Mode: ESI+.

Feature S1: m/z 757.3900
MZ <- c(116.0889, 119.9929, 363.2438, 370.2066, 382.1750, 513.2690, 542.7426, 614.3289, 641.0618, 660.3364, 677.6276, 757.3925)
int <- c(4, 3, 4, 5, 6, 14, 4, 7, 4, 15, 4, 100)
assignment <- c(NA, "C2H2NO5+", "C24H31N2O+", "C14H29N5NaO5+", NA, NA, NA, NA, NA, "C34H47N5NaO7+", NA, "C39H54N6NaO8+ precursor")
What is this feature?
Likely formula C39H54N6O8 ([M+Na]+, ion C39H54N6NaO8+). Likely class: Polypeptides. This ion alone may not settle the call. Observed at 3.1 min.

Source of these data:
Listed for the study as a whole: Pseudomonas, Bacillus
Instrument: Q Exactive
Study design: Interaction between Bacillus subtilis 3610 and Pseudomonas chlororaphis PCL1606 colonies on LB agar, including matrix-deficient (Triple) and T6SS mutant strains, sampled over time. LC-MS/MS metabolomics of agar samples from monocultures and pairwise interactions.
Run details: medium: LB agar; time: 48 h
Project: Pseud Bac timecourse 2
